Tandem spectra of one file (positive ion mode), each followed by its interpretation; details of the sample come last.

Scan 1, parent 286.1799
HIGH | 286.1802 [precursor], 198.0912 [C13H12NO+], 184.0755 [C12H10NO+]
MID | 240.1380 [C16H18NO+], 226.1229 [C15H16NO+], 212.1073 [C14H14NO+], 199.0960, 186.0549 [C11H8NO2+], 185.0821, 174.0550 [C10H8NO2+], 172.0756 [C11H10NO+], 162.0553 [C9H8NO2+], 160.0753 [C10H10NO+], 159.0679 [C10H9NO+•], 146.0601 [C9H8NO+], 144.0446 [C9H6NO+]
LOW | 202.0854 [C12H12NO2+], 188.0708 [C11H10NO2+], 175.0628, 173.0801, 156.0810 [C11H10N+], 145.0527, 132.0447 [C8H6NO+], 130.0650 [C9H8N+]
Annotation: C18H23NO2, [M+H]+: [O-][n+]1c(CC=CCCCCC)c(C)c(O)c2ccccc21 or an isomer (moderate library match). Eluted at 5.9 min.

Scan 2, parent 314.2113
HIGH | 314.2110 [precursor], 172.0749 [C11H10NO+], 159.0676 [C10H9NO+•]
MID | 296.2010 [C20H26NO+], 216.1021 [C13H14NO2+], 202.0860 [C12H12NO2+], 198.0914 [C13H12NO+], 188.0699 [C11H10NO2+], 186.0904 [C12H12NO+], 184.0751 [C12H10NO+], 175.0615 [C10H9NO2+•], 174.0545 [C10H8NO2+], 162.0554 [C9H8NO2+], 160.0746 [C10H10NO+], 158.0598 [C10H8NO+], 144.0446 [C9H6NO+]
LOW | 297.2054, 230.1161 [C14H16NO2+], 212.1068 [C14H14NO+], 210.0907, 200.1054, 196.0752, 185.0813, 183.0677, 146.0602 [C9H8NO+], 132.0447 [C8H6NO+], 130.0648 [C9H8N+]
Annotation: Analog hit: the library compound | CCCCCC=CCc1c(C)c(O)c2ccccc2[n+]1[O-] | [M+H]+ | delta +28.0313 | +C2H4. Likely C20H27NO2, observed as [M+H]+. The scaffold is a hypothesis. Eluted at 6.5 min.

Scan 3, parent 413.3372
HIGH | 133.0955, 115.0860 [C5H11N2O+]
MID | 413.3422, 395.3304, 377.3162 [C23H41N2O2+], 335.3051 [C21H39N2O+], 331.3108 [C22H39N2+], 158.0839, 119.0866, 97.0748, 70.0651 [C4H8N+]
LOW | 260.2366, 149.1351
Annotation: Ion C23H45N2O4+, likely [M+H]+ of C23H44N2O4; structure open. Likely class: Carboxylic acids and derivatives. Estimated probability 0.91. Eluted at 5.7 min.

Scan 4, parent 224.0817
HIGH | 207.0557 [C13H7N2O+], 179.0605 [C12H7N2+]
MID | 224.0826 [precursor], 181.0775
LOW | 152.0480
Annotation: Best structure, with high confidence: phenazine-1-carboxamide, NC(=O)c1cccc2nc3ccccc3nc12 (C13H9N3O, [M+H]+). Likely class: Diazanaphthalenes. Estimated probability 0.93. Eluted at 3.9 min.
Chance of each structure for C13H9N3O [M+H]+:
- phenazine-1-carboxamide, NC(=O)c1cccc2nc3ccccc3nc12 (93%)
- something else (7%)

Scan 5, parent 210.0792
HIGH | 210.0800 [precursor], 123.0108 [C3H7O3S+]
MID | 196.0623, 183.0920, 166.0542, 132.1008 [C6H14NO2+], 100.0751 [C5H10NO+ methylene-morpholinium], 88.0754 [C4H10NO+ (*N1CCOCC1)], 86.0962 [C5H12N+]
LOW | 144.1198
Annotation: Best structure, with high confidence: 3[N-Morpholino]propane sulfonic acid, O=S(=O)(O)CCCN1CCOCC1 (C7H15NO4S, [M+H]+). Likely class: Oxazinanes. Estimated probability 0.91. Eluted at 1.2 min.
Chance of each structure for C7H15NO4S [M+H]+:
- 3[N-Morpholino]propane sulfonic acid, O=S(=O)(O)CCCN1CCOCC1 (91%)
- something else (9%)

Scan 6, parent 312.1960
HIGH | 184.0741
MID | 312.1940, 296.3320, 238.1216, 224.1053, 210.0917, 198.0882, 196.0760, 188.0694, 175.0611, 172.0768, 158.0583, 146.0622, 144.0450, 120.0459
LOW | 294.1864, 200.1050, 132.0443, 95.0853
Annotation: Unknown. Eluted at 6.4 min.

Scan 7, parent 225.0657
HIGH | 207.0542 [C13H7N2O+], 179.0599 [C12H7N2+]
MID | 180.0639
LOW | 153.0439, 152.0516
Annotation: C13H8N2O2, seen as [M+H]+. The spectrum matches phenazine-1-carboxylic acid, O=C(O)c1cccc2nc3ccccc3nc12 (MSI level 2). (Organoheterocyclic compounds / Diazanaphthalenes). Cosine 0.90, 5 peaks. Eluted at 4.4 min.

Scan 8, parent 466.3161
HIGH | 412.2838 [C26H38NO3+], 337.2520 [C24H33O+], 319.2416 [C24H31+]
MID | 430.2970, 295.2435, 293.2257, 241.1942 [C18H25+], 229.1592 [C16H21O+], 227.1429 [C16H19O+], 225.1648, 213.1628 [C16H21+], 211.1468 [C16H19+], 210.1373, 209.1326 [C16H17+], 199.1484 [C15H19+], 187.1470, 185.1322 [C14H17+], 171.1171 [C13H15+], 159.1165 [C12H15+], 158.0810 [C7H12NO3+ (*C(C)CCC(=O)NCC(=O)O)], 147.1163 [C11H15+], 145.1022, 119.0858 [C9H11+], 107.0850 [C8H11+], 76.0384 [C2H6NO2+]
LOW | 370.2355, 283.2060, 255.1746 [C18H23O+], 253.1943, 239.1804, 212.1265, 198.1106, 161.1314 [C12H17+], 135.1148, 133.1017 [C10H13+], 131.0833
Annotation: Level 2: glycocholic acid | C26H43NO6 | [M+H]+ | CC(CCC(=O)NCC(=O)O)C1CCC2C3C(O)CC4CC(O)CCC4(C)C3CC(O)C12C. Compound class: Lipids and lipid-like molecules / Steroids and steroid derivatives. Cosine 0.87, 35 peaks. Eluted at 4.7 min.

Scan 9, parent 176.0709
HIGH | 159.0680 [C10H9NO+•], 130.0661
MID | 176.0693 [precursor], 158.0585, 134.0582, 120.0444 [C7H6NO+], 106.0643 [C7H8N+], 92.0619, 83.0114, 60.9618
Annotation: Ion C10H10NO2+, likely [M+H]+ of C10H9NO2; structure open. Likely class: Quinolines and derivatives. Estimated probability 0.96. Eluted at 2.7 min.
Chance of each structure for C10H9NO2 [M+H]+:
- 1-hydroxy-2-methylquinolin-4-one, Cc1cc(=O)c2ccccc2n1O (46%)
- something else (54%)

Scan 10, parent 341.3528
HIGH | 341.3534 [precursor], 324.3263 [C21H42NO+], 86.0971 [C5H12N+]
MID | 256.2589, 239.2366 [C16H31O+], 186.2254, 113.1342, 103.1247
Annotation: [M+H]+ of C21H44N2O; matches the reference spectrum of CCCCCCCCCCCCCCCC(=O)NCCCCCN. Chain, branch and double-bond positions are not determined. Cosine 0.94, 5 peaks. Eluted at 6.3 min.

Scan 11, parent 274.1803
HIGH | 274.1790 [precursor], 175.0624 [C10H9NO2+•], 159.0678 [C10H9NO+•]
MID | 202.0863 [C12H12NO2+], 188.0696 [C11H10NO2+], 186.0938, 162.0547 [C9H8NO2+], 146.0590 [C9H8NO+]
LOW | 214.0850, 158.0636, 147.0679, 144.0452
Annotation: Ion C17H24NO2+, likely [M+H]+ of C17H23NO2; structure open. Likely class: Quinolines and derivatives. Estimated probability 0.95. Eluted at 5.6 min.
Chance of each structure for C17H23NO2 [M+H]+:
- 3-hydroxy-2-octyl-1H-quinolin-4-one, CCCCCCCCc1nc2ccccc2c(O)c1O (in silico) (10%)
- CCCCCCCc1[nH]c2ccccc2c(=O)c1OC (in silico) (3%)
- something else (87%)

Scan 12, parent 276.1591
HIGH | 276.1589 [precursor], 175.0622 [C10H9NO2+•]
MID | 202.0856 [C12H12NO2+], 188.0700 [C11H10NO2+], 147.0671
LOW | 178.0502, 174.0545, 146.0591 [C9H8NO+]
Annotation: Ion C16H22NO3+, likely [M+H]+ of C16H21NO3; structure open. Estimated probability 0.96. Eluted at 5.7 min.
Chance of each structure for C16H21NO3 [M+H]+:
- CCCCCCCc1c(O)c(O)c2ccccc2[n+]1[O-] (in silico) (10%)
- 3-hydroxy-2-(7-hydroxyheptyl)-1H-quinolin-4-one, OCCCCCCCc1nc2ccccc2c(O)c1O (in silico) (3%)
- something else (87%)

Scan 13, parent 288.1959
HIGH | 270.1846 [C18H24NO+], 159.0674 [C10H9NO+•]
MID | 288.1941 [precursor], 172.0756 [C11H10NO+]
LOW | 185.0805, 130.0649
Annotation: Ion formula C18H26NO2+; adduct and structure open. Likely class: Quinolines and derivatives. Estimated probability 1.00. Eluted at 5.0 min.

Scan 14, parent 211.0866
HIGH | 211.0866 [precursor], 196.0634 [C12H8N2O+•], 183.0916 [C12H11N2+], 168.0679 [C11H8N2+•]
MID | 197.0673
LOW | 193.0791
Annotation: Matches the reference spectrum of Pyocyanin. Formula C13H10N2O, ion [M+H]+, structure Cn1c2cccc(=O)c-2nc2ccccc21. Class: Organoheterocyclic compounds / Diazanaphthalenes. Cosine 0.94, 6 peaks. Eluted at 2.1 min.

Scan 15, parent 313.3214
HIGH | 296.2952 [C19H38NO+]
MID | 313.3206 [precursor], 279.8765, 242.2475 [C15H32NO+], 196.0794, 145.0603, 134.0728, 123.1183, 95.0847 [C7H11+], 85.1021, 72.0797 [C4H10N+]
LOW | 159.0653
Annotation: Ion C19H41N2O+, likely [M+H]+ of C19H40N2O; structure open. Estimated probability 0.94. Eluted at 5.9 min.

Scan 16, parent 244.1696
HIGH | 244.1695 [precursor], 159.0679 [C10H9NO+•]
MID | 172.0754 [C11H10NO+ (*CCc1cc(=O)c2ccccc2[nH]1)], 160.0726
LOW | 173.0817
Annotation: Best structure, with high confidence: HHQ, CCCCCCCc1cc(=O)c2ccccc2[nH]1 (C16H21NO, [M+H]+). Likely class: Quinolines and derivatives. Estimated probability 1.00. Eluted at 5.2 min.
Chance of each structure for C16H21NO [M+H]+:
- HHQ, CCCCCCCc1cc(=O)c2ccccc2[nH]1 (100%)
- something else (0%)

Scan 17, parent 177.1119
HIGH | 89.0593 [C4H9O2+], 61.0283 [C2H5O2+]
MID | 101.0030
Annotation: Ion formula C8H17O4+; adduct and structure open. Estimated probability 1.00. Eluted at 1.0 min.

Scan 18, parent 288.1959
HIGH | 288.1959 [precursor], 159.0680 [C10H9NO+•]
MID | 186.0911 [C12H12NO+], 172.0755 [C11H10NO+], 162.0552 [C9H8NO2+], 160.0716, 144.0444 [C9H6NO+]
LOW | 270.1853, 175.0629, 173.0818, 158.0603 [C10H8NO+]
Annotation: Ion formula C18H26NO2+; adduct and structure open. Likely class: Quinolines and derivatives. Estimated probability 1.00. Eluted at 6.1 min.

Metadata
Source: Pseudomonas aeruginosa
Instrument: impact HD
Medium: dialyzed mucin SCFM2 artificial sputum medium
Material: culture in artificial sputum medium
Strain: mFLRO1 (mucoid clinical isolate)
Time: 48 h
Dataset: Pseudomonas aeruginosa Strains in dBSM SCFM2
Keywords: strains
